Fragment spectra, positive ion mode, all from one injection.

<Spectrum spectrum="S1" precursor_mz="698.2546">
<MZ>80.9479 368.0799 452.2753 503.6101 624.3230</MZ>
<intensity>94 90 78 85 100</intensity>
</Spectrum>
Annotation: Not annotated. Elutes at 145 s. Energy setting: 23.

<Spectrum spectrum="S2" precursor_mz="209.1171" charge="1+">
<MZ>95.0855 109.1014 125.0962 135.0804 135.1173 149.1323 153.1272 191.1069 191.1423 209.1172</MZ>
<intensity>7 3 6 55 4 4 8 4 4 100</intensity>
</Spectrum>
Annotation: The ion is C12H17O3+. Confidence 0.99. Elutes at 149 s. Energy setting: 23.
Annotated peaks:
- 95.0855 = C7H11+
- 109.1014 = C8H13+
- 125.0962 = C8H13O+
- 135.0804 = C9H11O+
- 135.1173 = C10H15+
- 153.1272 = C10H17O+
- 191.1069 = C12H15O2+
- 209.1172 = precursor

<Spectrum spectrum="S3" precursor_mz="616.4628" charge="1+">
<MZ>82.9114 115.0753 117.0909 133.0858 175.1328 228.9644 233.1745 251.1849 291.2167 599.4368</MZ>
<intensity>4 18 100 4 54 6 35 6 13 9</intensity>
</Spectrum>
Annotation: [M+NH4]+ of C30H62O11: PPG (10), CC(O)COC(C)COC(C)COC(C)COC(C)COC(C)COC(C)COC(C)COC(C)COC(C)CO, or an isomer much like it. Confidence 0.92. Elutes at 149 s. Energy setting: 23.
Candidates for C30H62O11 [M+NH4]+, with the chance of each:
- PPG (10), CC(O)COC(C)COC(C)COC(C)COC(C)COC(C)COC(C)COC(C)COC(C)COC(C)CO: 47%
- CC(O)COC(C)COC(C)COC(C)COC(C)COCC(C)OCC(C)OCC(C)OCC(C)OCC(C)O: 10%
- other: 43%
Annotated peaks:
- 115.0753 = C6H11O2+
- 117.0909 = C6H13O2+
- 133.0858 = C6H13O3+
- 175.1328 = C9H19O3+
- 233.1745 = C12H25O4+
- 251.1849 = C12H27O5+
- 291.2167 = C15H31O5+
- 599.4368 = C30H63O11+

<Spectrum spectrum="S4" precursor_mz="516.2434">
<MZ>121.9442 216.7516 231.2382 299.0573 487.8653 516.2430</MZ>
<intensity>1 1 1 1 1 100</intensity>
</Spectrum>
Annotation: No confident match or formula. Elutes at 149 s. Energy setting: 23.

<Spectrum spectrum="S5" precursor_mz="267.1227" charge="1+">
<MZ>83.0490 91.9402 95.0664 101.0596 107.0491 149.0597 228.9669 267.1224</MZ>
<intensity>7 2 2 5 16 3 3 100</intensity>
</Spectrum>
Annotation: The ion is C14H19O5+. Confidence 0.99. Elutes at 151 s. Energy setting: 23.
Annotated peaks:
- 83.0490 = C5H7O+
- 101.0596 = C5H9O2+
- 107.0491 = C7H7O+
- 149.0597 = C9H9O2+
- 267.1224 = precursor

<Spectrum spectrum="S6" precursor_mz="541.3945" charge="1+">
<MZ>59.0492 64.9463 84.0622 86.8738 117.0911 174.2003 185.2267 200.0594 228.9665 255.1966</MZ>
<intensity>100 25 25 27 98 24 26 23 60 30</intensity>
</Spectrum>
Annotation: Best structure, with high confidence: PPG (9), CC(O)COC(C)COC(C)COC(C)COC(C)COC(C)COC(C)COC(C)COC(C)CO (C27H56O10, [M+H]+). Confidence 0.93. Elutes at 153 s. Energy setting: 23.
Candidates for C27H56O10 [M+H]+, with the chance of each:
- PPG (9), CC(O)COC(C)COC(C)COC(C)COC(C)COC(C)COC(C)COC(C)COC(C)CO: 93%
- other: 7%
Annotated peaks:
- 59.0492 = C3H7O+
- 117.0911 = C6H13O2+
- 185.2267 = C13H29+

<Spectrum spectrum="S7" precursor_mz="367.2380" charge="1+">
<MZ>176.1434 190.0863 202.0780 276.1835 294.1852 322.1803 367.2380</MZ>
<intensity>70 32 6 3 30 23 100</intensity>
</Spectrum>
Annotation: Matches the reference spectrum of 2-Benzyl-2-dimethylamino-1-(4-morpholinophenyl)-1-butanone. Formula C23H30N2O2, ion [M+H]+, structure CCC(Cc1ccccc1)(C(=O)c1ccc(N2CCOCC2)cc1)N(C)C. Elutes at 156 s. Energy setting: 23.
Annotated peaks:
- 176.1434 = C12H18N+
- 190.0863 = C11H12NO2+
- 294.1852 = C20H24NO+
- 322.1803 = C21H24NO2+
- 367.2380 = precursor

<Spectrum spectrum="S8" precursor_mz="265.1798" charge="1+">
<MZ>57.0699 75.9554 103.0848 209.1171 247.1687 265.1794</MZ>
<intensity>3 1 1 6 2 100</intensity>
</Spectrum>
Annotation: Best ion formula, uncertain: C16H25O3+. Confidence 0.57. Elutes at 161 s. Energy setting: 23.
Annotated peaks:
- 57.0699 = C4H9+
- 209.1171 = C12H17O3+
- 247.1687 = C16H23O2+
- 265.1794 = precursor

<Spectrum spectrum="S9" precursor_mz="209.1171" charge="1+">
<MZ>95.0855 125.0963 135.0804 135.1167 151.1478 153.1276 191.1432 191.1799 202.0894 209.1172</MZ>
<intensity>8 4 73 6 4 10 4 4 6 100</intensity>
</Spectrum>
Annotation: The ion is C12H17O3+. Confidence 0.99. Elutes at 161 s. Energy setting: 23.
Annotated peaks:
- 95.0855 = C7H11+
- 125.0963 = C8H13O+
- 135.0804 = C9H11O+
- 135.1167 = C10H15+
- 153.1276 = C10H17O+
- 209.1172 = precursor

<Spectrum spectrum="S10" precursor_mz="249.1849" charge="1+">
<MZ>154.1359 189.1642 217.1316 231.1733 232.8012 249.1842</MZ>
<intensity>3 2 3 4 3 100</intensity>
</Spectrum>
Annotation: The ion is C16H25O2+. Confidence 0.92. Elutes at 161 s. Energy setting: 23.
Candidates, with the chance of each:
- 2,4,6-tri(propan-2-yl)benzoic acid, CC(C)c1cc(C(C)C)c(C(=O)O)c(C(C)C)c1 as [M+H]+: 14%
- 5-(3,5-dimethyl-1-adamantyl)oxolan-2-one, CC12CC3CC(C)(C1)CC(C1CCC(=O)O1)(C3)C2 as [M+H]+: 7%
- CC1(C)CCCC2(C)C1CC(O)C1(C)OC(=O)CC21 as [M+H-H2O]+: 5%
- other: 74%
Annotated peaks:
- 189.1642 = C14H21+
- 231.1733 = C16H23O+
- 249.1842 = precursor

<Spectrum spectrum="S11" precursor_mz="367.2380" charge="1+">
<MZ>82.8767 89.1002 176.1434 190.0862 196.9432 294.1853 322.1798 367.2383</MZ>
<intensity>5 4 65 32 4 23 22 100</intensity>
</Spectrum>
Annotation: Best structure, with high confidence: 2-Benzyl-2-dimethylamino-1-(4-morpholinophenyl)-1-butanone, CCC(Cc1ccccc1)(C(=O)c1ccc(N2CCOCC2)cc1)N(C)C (C23H30N2O2, [M+H]+). Class: Oxazinanes. Confidence 0.93. Elutes at 167 s. Energy setting: 23.
Candidates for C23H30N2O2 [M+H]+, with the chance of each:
- 2-Benzyl-2-dimethylamino-1-(4-morpholinophenyl)-1-butanone, CCC(Cc1ccccc1)(C(=O)c1ccc(N2CCOCC2)cc1)N(C)C: 93%
- other: 7%
Annotated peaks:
- 176.1434 = C12H18N+
- 190.0862 = C11H12NO2+
- 294.1853 = C20H24NO+
- 322.1798 = C21H24NO2+
- 367.2383 = precursor

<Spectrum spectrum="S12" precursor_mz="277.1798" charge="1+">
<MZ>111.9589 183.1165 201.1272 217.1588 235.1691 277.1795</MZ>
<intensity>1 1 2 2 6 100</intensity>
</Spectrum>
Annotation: The ion is C17H25O3+. Confidence 0.99. Elutes at 170 s. Energy setting: 23.
Annotated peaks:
- 183.1165 = C14H15+
- 201.1272 = C14H17O+
- 217.1588 = C15H21O+
- 235.1691 = C15H23O2+
- 277.1795 = precursor

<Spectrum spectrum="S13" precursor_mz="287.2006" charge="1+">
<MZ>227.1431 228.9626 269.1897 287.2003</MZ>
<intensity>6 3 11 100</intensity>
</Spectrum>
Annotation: The ion is C19H27O2+. Confidence 0.92. Elutes at 170 s. Energy setting: 23.
Candidates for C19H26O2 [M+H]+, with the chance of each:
- androst-5-ene-3,17-dione, CC12CCC3C(CC=C4CC(=O)CCC43C)C1CCC2=O: 11%
- other: 89%
Annotated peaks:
- 227.1431 = C16H19O+
- 269.1897 = C19H25O+
- 287.2003 = precursor

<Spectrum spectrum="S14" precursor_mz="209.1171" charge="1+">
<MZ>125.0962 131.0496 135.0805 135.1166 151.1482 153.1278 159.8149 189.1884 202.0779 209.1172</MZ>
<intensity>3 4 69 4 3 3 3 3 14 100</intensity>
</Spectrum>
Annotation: The ion is C12H17O3+. Confidence 0.97. Elutes at 172 s. Energy setting: 23.
Annotated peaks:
- 125.0962 = C8H13O+
- 131.0496 = C9H7O+
- 135.0805 = C9H11O+
- 135.1166 = C10H15+
- 209.1172 = precursor

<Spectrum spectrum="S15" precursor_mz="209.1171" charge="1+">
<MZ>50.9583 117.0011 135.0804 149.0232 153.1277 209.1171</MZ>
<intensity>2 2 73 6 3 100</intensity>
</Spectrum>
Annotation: The ion is C12H17O3+. Confidence 0.98. Elutes at 182 s. Energy setting: 23.
Annotated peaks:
- 135.0804 = C9H11O+
- 153.1277 = C10H17O+
- 209.1171 = precursor

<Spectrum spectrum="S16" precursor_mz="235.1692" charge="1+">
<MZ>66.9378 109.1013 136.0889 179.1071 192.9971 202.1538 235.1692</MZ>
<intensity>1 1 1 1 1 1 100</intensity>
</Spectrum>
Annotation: The ion is C15H23O2+. Confidence 1.00. Elutes at 191 s. Energy setting: 23.
Candidates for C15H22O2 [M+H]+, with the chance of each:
- 3,5-Ditert-butyl-4-hydroxybenzaldehyde, CC(C)(C)c1cc(C=O)cc(C(C)(C)C)c1O: 35%
- other: 65%
Annotated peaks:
- 109.1013 = C8H13+
- 136.0889 = C9H12O+•
- 179.1071 = C11H15O2+
- 235.1692 = precursor

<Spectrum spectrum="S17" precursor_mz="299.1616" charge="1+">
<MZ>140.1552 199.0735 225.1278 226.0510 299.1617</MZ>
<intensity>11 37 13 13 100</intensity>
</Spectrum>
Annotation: The ion is C12H28O6P+. Possibly formed in the source. Confidence 0.96. Elutes at 192 s. Energy setting: 23.
Annotated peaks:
- 199.0735 = C6H16O5P+
- 299.1617 = precursor

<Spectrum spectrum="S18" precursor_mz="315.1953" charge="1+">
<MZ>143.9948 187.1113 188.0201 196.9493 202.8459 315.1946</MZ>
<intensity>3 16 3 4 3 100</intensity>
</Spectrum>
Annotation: The ion is C20H27O3+. Confidence 0.95. Elutes at 198 s. Energy setting: 23.
Candidates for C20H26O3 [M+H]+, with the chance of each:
- CC(C)c1ccc2c(c1)C(=O)CC1C(C)(C(=O)O)CCCC21C: 30%
- CCC1(CC=C2CCCc3cc(OC)ccc32)C(=O)CCC1O: 6%
- other: 64%
Annotated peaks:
- 187.1113 = C13H15O+
- 315.1946 = precursor

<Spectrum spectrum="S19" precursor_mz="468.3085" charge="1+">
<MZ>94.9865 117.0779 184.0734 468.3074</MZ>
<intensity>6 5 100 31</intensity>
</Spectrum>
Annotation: The ion is C22H47NO7P+. Confidence 0.92. Elutes at 201 s. Energy setting: 23.
Annotated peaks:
- 184.0734 = C5H15NO4P+
- 468.3074 = precursor

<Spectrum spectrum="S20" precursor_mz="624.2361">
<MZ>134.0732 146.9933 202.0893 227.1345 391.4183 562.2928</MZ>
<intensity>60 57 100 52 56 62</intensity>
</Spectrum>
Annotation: No confident match or formula. Elutes at 210 s. Energy setting: 23.

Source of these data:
Species: Homo sapiens
MS platform: Thermo Orbitrap Exploris 240
Preparation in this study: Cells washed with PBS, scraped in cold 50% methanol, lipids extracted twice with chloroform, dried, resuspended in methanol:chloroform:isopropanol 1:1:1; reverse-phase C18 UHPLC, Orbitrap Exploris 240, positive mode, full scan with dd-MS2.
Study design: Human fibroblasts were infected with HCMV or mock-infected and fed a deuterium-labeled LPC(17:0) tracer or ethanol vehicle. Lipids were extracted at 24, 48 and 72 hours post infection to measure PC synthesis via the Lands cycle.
This injection: strain: HFF-hTERT fibroblasts; time: 48 hours post infection; material: cultured fibroblast cells; treatment: HCMV infection (TB40/E-GFP)
Project: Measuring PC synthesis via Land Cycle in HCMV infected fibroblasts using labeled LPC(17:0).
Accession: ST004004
